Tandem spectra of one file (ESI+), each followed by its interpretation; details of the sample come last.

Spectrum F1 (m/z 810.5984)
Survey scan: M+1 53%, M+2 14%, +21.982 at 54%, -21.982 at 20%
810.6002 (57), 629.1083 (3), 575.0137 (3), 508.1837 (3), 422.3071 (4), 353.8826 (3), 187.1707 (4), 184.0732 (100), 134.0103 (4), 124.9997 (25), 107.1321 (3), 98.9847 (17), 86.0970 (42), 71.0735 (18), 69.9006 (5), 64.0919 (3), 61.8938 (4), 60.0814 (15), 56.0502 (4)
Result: PC 38:4, C46H84NO8P, [M+H]+; phosphatidylcholine by its class-specific fragments. Only the total of carbons and double bonds is known. Observed at 2.8 min.
Assigned peaks: m/z 810.6002 C46H85NO8P+ precursor; m/z 184.0732 C5H15NO4P+; m/z 124.9997 C2H6O4P+; m/z 98.9847 H4O4P+; m/z 86.0970 C5H12N+; m/z 60.0814 C3H10N+; m/z 56.0502 C3H6N+

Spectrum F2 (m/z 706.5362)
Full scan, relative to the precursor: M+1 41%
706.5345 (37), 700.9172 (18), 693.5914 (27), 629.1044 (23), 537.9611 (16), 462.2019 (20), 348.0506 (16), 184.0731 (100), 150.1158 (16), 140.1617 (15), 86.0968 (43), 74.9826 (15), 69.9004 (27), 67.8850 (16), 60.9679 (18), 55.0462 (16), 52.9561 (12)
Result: Fragments are those of a phosphatidylcholine. Mass fits PC 30:0, C38H76NO8P, as [M+H]+. Sum composition; the individual chains are not resolved. Observed at 2.9 min.
Assigned peaks: m/z 706.5345 C38H77NO8P+ precursor; m/z 184.0731 C5H15NO4P+; m/z 86.0968 C5H12N+

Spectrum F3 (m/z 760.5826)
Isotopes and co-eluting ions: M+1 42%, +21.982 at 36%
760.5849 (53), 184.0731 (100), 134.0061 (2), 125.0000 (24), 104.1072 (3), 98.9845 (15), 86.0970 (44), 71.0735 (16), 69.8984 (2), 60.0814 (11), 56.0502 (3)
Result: Fragments are those of a phosphatidylcholine. Mass fits PC 34:1, C42H82NO8P, as [M+H]+. Sum composition; the individual chains are not resolved. Observed at 2.9 min.
Assigned peaks: m/z 760.5849 C42H83NO8P+ precursor; m/z 184.0731 C5H15NO4P+; m/z 125.0000 C2H6O4P+; m/z 98.9845 H4O4P+; m/z 86.0970 C5H12N+; m/z 60.0814 C3H10N+

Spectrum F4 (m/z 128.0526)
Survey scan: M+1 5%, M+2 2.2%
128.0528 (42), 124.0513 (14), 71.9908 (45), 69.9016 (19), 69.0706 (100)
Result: Ion formula C6H10NS+; adduct and structure open. (p = 0.99). Observed at 3.0 min.
Assigned peaks: m/z 128.0528 C6H10NS+ precursor; m/z 71.9908 C2H2NS+ loss of C4H8; m/z 69.0706 C5H9+ loss of CHNS

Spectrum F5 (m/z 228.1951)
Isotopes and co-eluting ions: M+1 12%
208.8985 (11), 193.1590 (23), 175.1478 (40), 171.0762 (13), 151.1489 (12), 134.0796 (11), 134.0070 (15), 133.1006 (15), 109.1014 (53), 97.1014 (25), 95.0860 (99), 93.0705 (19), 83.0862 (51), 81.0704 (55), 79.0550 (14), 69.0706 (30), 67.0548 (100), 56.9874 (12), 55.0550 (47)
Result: Ion formula C13H26NO2+; adduct and structure open. (p = 1.00). Observed at 3.0 min.
Assigned peaks: m/z 193.1590 C13H21O+ loss of H2O + NH3; m/z 175.1478 C13H19+ loss of 2 H2O + NH3; m/z 151.1489 C11H19+ loss of C2H7NO2; m/z 133.1006 C10H13+ loss of C3H13NO2; m/z 109.1014 C8H13+; m/z 97.1014 C7H13+; m/z 95.0860 C7H11+; m/z 93.0705 C7H9+; m/z 83.0862 C6H11+; m/z 81.0704 C6H9+; m/z 79.0550 C6H7+; m/z 69.0706 C5H9+; m/z 67.0548 C5H7+; m/z 55.0550 C4H7+

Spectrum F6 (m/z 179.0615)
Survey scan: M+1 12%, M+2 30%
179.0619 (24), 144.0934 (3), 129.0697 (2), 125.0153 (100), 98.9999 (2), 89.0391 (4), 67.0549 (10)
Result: Ion formula C11H12Cl+; adduct and structure open. Class: Benzene and substituted derivatives. Possibly formed in the source. (p = 0.99). Observed at 3.0 min.
Assigned peaks: m/z 179.0619 C11H12Cl+ precursor; m/z 125.0153 C7H6Cl+ loss of C4H6; m/z 89.0391 C7H5+ loss of C4H7Cl; m/z 67.0549 C5H7+

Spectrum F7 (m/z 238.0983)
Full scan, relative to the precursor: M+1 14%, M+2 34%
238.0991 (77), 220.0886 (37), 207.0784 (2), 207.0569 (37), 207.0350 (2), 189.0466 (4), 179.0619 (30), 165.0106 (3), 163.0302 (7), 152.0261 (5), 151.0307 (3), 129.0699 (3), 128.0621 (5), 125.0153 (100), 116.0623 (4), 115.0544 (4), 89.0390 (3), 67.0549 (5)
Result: [M+H]+ of Ketamine (C13H16ClNO); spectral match. CNC1(c2ccccc2Cl)CCCCC1=O Regioisomers cannot be ruled out by MS2. (Benzene and substituted derivatives). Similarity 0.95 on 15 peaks. Observed at 3.1 min.
Assigned peaks: m/z 238.0991 C13H17ClNO+ precursor; m/z 220.0886 C13H15ClN+ loss of H2O; m/z 207.0569 C12H12ClO+ loss of CH5N; m/z 189.0466 C12H10Cl+ loss of CH7NO; m/z 179.0619 C11H12Cl+ loss of C2H5NO; m/z 165.0106 C9H6ClO+ loss of C4H11N; m/z 163.0302 C10H8Cl+ loss of C3H9NO; m/z 152.0261 C8H7ClN+ loss of C5H10O; m/z 151.0307 C9H8Cl+ loss of C4H9NO; m/z 129.0699 C10H9+; m/z 125.0153 C7H6Cl+ chlorobenzyl; m/z 115.0544 C9H7+; m/z 67.0549 C5H7+

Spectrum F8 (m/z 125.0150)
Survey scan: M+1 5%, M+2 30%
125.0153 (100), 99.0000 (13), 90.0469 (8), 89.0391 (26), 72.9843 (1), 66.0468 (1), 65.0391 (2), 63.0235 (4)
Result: Ion formula C7H6Cl+; adduct and structure open. (p = 0.99). Observed at 3.1 min.
Assigned peaks: m/z 125.0153 C7H6Cl+ precursor; m/z 99.0000 C5H4Cl+ loss of C2H2; m/z 90.0469 C7H6+•; m/z 89.0391 C7H5+ loss of HCl; m/z 72.9843 C3H2Cl+ loss of C4H4; m/z 65.0391 C5H5+ loss of C2HCl; m/z 63.0235 C5H3+ loss of C2H3Cl

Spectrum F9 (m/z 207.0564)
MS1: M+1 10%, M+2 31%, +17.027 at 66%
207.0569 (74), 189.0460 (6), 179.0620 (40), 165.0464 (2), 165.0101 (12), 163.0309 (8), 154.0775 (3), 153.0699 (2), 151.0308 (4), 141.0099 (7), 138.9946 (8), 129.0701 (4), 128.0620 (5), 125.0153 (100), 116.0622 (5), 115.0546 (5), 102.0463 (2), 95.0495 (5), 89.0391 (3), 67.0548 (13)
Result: Ion formula C12H12ClO+; adduct and structure open. Possibly formed in the source. (p = 0.99). Observed at 3.1 min.
Assigned peaks: m/z 207.0569 C12H12ClO+ precursor; m/z 189.0460 C12H10Cl+ loss of H2O; m/z 179.0620 C11H12Cl+ loss of CO; m/z 165.0101 C9H6ClO+ loss of C3H6; m/z 163.0309 C10H8Cl+ loss of C2H4O; m/z 151.0308 C9H8Cl+ loss of C3H4O; m/z 141.0099 C7H6ClO+ loss of C5H6; m/z 138.9946 C7H4ClO+ loss of C5H8; m/z 129.0701 C10H9+ loss of C2H3ClO; m/z 125.0153 C7H6Cl+ loss of C5H6O; m/z 115.0546 C9H7+ loss of C3H5ClO; m/z 95.0495 C6H7O+; m/z 67.0548 C5H7+

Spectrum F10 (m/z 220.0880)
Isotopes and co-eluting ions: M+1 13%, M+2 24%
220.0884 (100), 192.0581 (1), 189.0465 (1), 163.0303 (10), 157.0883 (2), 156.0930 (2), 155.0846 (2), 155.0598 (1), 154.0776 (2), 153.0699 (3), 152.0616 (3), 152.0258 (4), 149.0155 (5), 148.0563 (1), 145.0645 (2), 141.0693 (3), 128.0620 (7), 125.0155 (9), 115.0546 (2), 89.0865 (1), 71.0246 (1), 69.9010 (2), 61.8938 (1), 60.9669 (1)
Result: Ion formula C13H15ClN+; adduct and structure open. Class: Benzene and substituted derivatives. (p = 0.98). Observed at 3.1 min.
Assigned peaks: m/z 220.0884 C13H15ClN+ precursor; m/z 192.0581 C11H11ClN+ loss of C2H4; m/z 189.0465 C12H10Cl+ loss of CH5N; m/z 163.0303 C10H8Cl+ loss of C3H7N; m/z 157.0883 C11H11N+•; m/z 156.0930 C12H12+•; m/z 155.0846 C12H11+ loss of CH4ClN; m/z 154.0776 C12H10+•; m/z 152.0258 C8H7ClN+ loss of C5H8; m/z 149.0155 C9H6Cl+ loss of C4H9N; m/z 141.0693 C11H9+ loss of C2H6ClN; m/z 128.0620 C10H8+•; m/z 125.0155 C7H6Cl+ loss of C6H9N; m/z 115.0546 C9H7+

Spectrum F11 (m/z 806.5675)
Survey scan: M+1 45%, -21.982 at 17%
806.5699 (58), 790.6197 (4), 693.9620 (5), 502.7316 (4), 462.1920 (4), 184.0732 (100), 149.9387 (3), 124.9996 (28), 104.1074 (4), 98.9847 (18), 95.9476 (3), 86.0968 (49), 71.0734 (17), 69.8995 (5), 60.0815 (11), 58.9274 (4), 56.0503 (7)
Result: PC 38:6, C46H80NO8P, [M+H]+; phosphatidylcholine by its class-specific fragments. Observed at 3.1 min.
Assigned peaks: m/z 806.5699 C46H81NO8P+ precursor; m/z 184.0732 C5H15NO4P+; m/z 124.9996 C2H6O4P+; m/z 98.9847 H4O4P+; m/z 86.0968 C5H12N+; m/z 60.0815 C3H10N+; m/z 56.0503 C3H6N+

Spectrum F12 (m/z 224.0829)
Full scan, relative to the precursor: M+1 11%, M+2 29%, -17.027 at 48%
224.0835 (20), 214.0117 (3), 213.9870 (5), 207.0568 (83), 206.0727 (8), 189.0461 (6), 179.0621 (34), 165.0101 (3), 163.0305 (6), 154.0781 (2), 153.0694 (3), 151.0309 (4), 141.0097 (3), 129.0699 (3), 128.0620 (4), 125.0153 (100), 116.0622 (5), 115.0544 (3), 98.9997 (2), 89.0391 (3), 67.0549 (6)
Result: Formula C12H14ClNO, ion [M+H]+. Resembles Norketamine (C1CCCC(=O)C1(N)c1ccccc1Cl) but not peak for peak; possibly an isomer. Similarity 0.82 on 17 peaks. Observed at 3.1 min.
Assigned peaks: m/z 224.0835 C12H15ClNO+ precursor; m/z 207.0568 C12H12ClO+ loss of NH3; m/z 206.0727 C12H13ClN+ loss of H2O; m/z 189.0461 C12H10Cl+ loss of H2O + NH3; m/z 179.0621 C11H12Cl+ loss of CH3NO; m/z 165.0101 C9H6ClO+ loss of C3H9N; m/z 163.0305 C10H8Cl+ loss of C2H7NO; m/z 151.0309 C9H8Cl+ loss of C3H7NO; m/z 141.0097 C7H6ClO+ loss of C5H9N; m/z 129.0699 C10H9+ loss of C2H6ClNO; m/z 125.0153 C7H6Cl+ loss of C5H9NO; m/z 115.0544 C9H7+; m/z 67.0549 C5H7+

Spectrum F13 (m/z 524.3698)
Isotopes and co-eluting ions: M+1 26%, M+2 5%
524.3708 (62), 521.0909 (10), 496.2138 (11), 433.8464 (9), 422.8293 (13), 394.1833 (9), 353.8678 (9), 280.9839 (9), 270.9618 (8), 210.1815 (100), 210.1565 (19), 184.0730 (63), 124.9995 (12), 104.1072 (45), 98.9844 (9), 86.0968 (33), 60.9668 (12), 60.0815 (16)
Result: Lipid: LPC 18:0 (C26H54NO7P, [M+H]+). Branching and the place of the chain on the backbone are not determined. Observed at 3.2 min.
Assigned peaks: m/z 524.3708 C26H55NO7P+ precursor; m/z 184.0730 C5H15NO4P+; m/z 124.9995 C2H6O4P+; m/z 104.1072 C5H14NO+; m/z 98.9844 H4O4P+; m/z 86.0968 C5H12N+; m/z 60.0815 C3H10N+

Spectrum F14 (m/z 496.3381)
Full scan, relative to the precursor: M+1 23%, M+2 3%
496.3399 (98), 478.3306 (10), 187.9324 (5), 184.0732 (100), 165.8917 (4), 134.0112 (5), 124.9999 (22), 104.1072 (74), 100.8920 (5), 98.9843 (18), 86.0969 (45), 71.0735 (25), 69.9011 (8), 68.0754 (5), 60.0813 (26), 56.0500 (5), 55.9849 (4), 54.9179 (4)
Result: [M+H]+ of LPC 16:0, C24H50NO7P (rule-based lipid annotation). Branching and the place of the chain on the backbone are not determined. Observed at 3.3 min.
Assigned peaks: m/z 496.3399 C24H51NO7P+ precursor; m/z 478.3306 C24H49NO6P+ loss of H2O; m/z 184.0732 C5H15NO4P+; m/z 124.9999 C2H6O4P+; m/z 104.1072 C5H14NO+; m/z 98.9843 H4O4P+; m/z 86.0969 C5H12N+; m/z 60.0813 C3H10N+; m/z 56.0500 C3H6N+

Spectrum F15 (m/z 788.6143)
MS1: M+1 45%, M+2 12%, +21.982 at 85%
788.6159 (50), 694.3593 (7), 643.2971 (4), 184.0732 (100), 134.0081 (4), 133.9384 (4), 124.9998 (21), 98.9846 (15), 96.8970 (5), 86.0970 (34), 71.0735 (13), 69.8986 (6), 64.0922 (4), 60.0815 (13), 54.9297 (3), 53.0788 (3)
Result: [M+H]+ of PC 36:1, C44H86NO8P (rule-based lipid annotation). Observed at 3.3 min.
Assigned peaks: m/z 788.6159 C44H87NO8P+ precursor; m/z 184.0732 C5H15NO4P+; m/z 134.0081 C3H4NO5+; m/z 124.9998 C2H6O4P+; m/z 98.9846 H4O4P+; m/z 86.0970 C5H12N+; m/z 60.0815 C3H10N+

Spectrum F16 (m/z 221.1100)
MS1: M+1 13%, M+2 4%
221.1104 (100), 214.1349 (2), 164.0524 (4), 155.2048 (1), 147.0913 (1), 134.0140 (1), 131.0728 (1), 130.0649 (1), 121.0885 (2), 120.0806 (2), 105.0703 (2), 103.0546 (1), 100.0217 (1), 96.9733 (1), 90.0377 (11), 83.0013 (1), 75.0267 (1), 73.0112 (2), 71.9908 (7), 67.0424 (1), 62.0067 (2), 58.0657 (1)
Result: Best structure, with high confidence: Xylazine, Cc1cccc(C)c1NC1=NCCCS1 (C12H16N2S, [M+H]+). Class: Benzene and substituted derivatives. (p = 0.93). Observed at 3.4 min.
Assigned peaks: m/z 221.1104 C12H17N2S+ precursor; m/z 164.0524 C9H10NS+ loss of C3H7N; m/z 147.0913 C9H11N2+ loss of C3H6S; m/z 130.0649 C9H8N+ loss of C3H9NS; m/z 121.0885 C8H11N+•; m/z 120.0806 C8H10N+ (piece *Nc1c(C)cccc1C); m/z 105.0703 C8H9+ (piece *c1c(C)cccc1C); m/z 103.0546 C8H7+; m/z 100.0217 C4H6NS+ (piece *C1=NCCCS1); m/z 90.0377 C3H8NS+; m/z 75.0267 C3H7S+; m/z 73.0112 C3H5S+; m/z 71.9908 C2H2NS+; m/z 62.0067 CH4NS+; m/z 58.0657 C3H8N+
Candidates for C12H16N2S [M+H]+, with the chance of each: 0.93 Xylazine, Cc1cccc(C)c1NC1=NCCCS1; 0.07 other

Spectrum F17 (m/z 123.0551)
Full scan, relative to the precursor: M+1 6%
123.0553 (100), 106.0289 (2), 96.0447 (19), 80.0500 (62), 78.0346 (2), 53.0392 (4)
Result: Putatively Nicotinamide (C6H6N2O, [M+H]+): NC(=O)c1cccnc1. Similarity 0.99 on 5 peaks. Observed at 4.4 min.
Assigned peaks: m/z 123.0553 C6H7N2O+ precursor; m/z 106.0289 C6H4NO+ loss of NH3; m/z 96.0447 C5H6NO+ loss of HCN; m/z 80.0500 C5H6N+ loss of HNCO; m/z 78.0346 C5H4N+ loss of CH3NO; m/z 53.0392 C4H5+ loss of C2H2N2O

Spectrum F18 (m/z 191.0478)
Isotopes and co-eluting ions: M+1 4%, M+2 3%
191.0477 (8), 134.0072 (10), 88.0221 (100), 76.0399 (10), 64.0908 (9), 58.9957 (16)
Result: Ion C6H11N2O3S+, likely [M+H]+ of C6H10N2O3S; structure open. Class: Carboxylic acids and derivatives. (p = 0.97). Observed at 5.8 min.
Assigned peaks: m/z 191.0477 C6H11N2O3S+ precursor; m/z 88.0221 C3H6NS+; m/z 76.0399 C2H6NO2+; m/z 58.9957 C2H3S+
Candidates for C6H10N2O3S [M+H]+, with the chance of each: 0.19 2-[[(4R)-1,3-thiazolidine-4-carbonyl]amino]acetic acid, O=C(O)CNC(=O)C1CSCN1 (in silico); 0.81 other

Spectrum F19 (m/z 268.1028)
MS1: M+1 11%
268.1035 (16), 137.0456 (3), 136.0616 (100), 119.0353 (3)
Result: Neutral formula C10H13N5O4 ([M+H]+); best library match Adenosine, SMILES Nc1ncnc2c1ncn2C1OC(CO)C(O)C1O. Belongs to Nucleosides, nucleotides, and analogues / Purine nucleosides. Observed at 5.8 min.
Assigned peaks: m/z 268.1035 C10H14N5O4+ precursor; m/z 137.0456 C5H5N4O+; m/z 136.0616 C5H6N5+ protonated adenine; m/z 119.0353 C5H3N4+

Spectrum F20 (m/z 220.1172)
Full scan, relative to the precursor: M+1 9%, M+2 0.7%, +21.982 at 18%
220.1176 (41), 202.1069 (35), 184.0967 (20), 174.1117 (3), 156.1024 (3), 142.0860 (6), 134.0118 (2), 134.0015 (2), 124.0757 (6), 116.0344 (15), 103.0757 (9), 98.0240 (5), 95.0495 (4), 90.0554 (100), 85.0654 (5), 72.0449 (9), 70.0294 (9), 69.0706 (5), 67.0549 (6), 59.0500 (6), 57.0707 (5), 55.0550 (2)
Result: C9H17NO5, seen as [M+H]+. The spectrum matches pantothenic acid, CC(C)(CO)C(O)C(=O)NCCC(=O)O (MSI level 2). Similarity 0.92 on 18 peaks. Observed at 6.4 min.
Assigned peaks: m/z 220.1176 C9H18NO5+ precursor; m/z 202.1069 C9H16NO4+ loss of H2O; m/z 184.0967 C9H14NO3+ loss of 2 H2O; m/z 174.1117 C8H16NO3+ loss of CH2O2; m/z 156.1024 C8H14NO2+ loss of CH2O2 + H2O; m/z 142.0860 C7H12NO2+ loss of C2H6O3; m/z 124.0757 C7H10NO+ loss of C2H8O4; m/z 116.0344 C4H6NO3+ (piece *C(=O)NCCC(=O)O); m/z 103.0757 C5H11O2+ (piece *C(O)C(C)(C)CO); m/z 98.0240 C4H4NO2+; m/z 95.0495 C6H7O+; m/z 90.0554 C3H8NO2+; m/z 85.0654 C5H9O+; m/z 72.0449 C3H6NO+; m/z 70.0294 C3H4NO+; m/z 69.0706 C5H9+; m/z 67.0549 C5H7+; m/z 59.0500 C3H7O+; m/z 57.0707 C4H9+

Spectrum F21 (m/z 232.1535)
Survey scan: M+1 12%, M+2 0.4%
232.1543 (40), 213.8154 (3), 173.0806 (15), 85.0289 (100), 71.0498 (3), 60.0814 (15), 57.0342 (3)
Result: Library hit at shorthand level: CAR 4:0 | C11H22NO4 | [M]+. The spectrum gives chain length, not branching or attachment site. Belongs to acylcarnitine. Observed at 6.9 min.
Assigned peaks: m/z 232.1543 C11H22NO4+ precursor; m/z 173.0806 C8H13O4+ loss of C3H9N; m/z 85.0289 C4H5O2+; m/z 71.0498 C4H7O+; m/z 60.0814 C3H10N+; m/z 57.0342 C3H5O+

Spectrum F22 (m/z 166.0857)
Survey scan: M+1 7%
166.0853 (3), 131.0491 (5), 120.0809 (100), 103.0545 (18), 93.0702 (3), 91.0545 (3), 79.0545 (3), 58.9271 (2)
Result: Putatively Phenylalanine (C9H11NO2, [M+H]+): NC(Cc1ccccc1)C(=O)O. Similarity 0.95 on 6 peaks. Observed at 7.2 min.
Assigned peaks: m/z 166.0853 C9H12NO2+ precursor; m/z 131.0491 C9H7O+ loss of H2O + NH3; m/z 120.0809 C8H10N+ loss of CH2O2; m/z 103.0545 C8H7+ loss of CH5NO2; m/z 93.0702 C7H9+ loss of C2H3NO2; m/z 91.0545 C7H7+ loss of C2H5NO2; m/z 79.0545 C6H7+ loss of C3H5NO2

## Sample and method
Sample origin: Mus musculus
Mass spectrometer: Thermo Q Exactive Orbitrap
Material: retina
Strain: C57BL/6J
Time: postnatal day 17
Treatment: vehicle (PBS)
Health: oxygen-induced retinopathy
Sample metadata: chromatography: HILIC; SeQuant ZIC-pHILIC (150 x 2.1mm, 5um)
Title: Exogenous L-serine supply protects against retinopathy of prematurity in a murine model
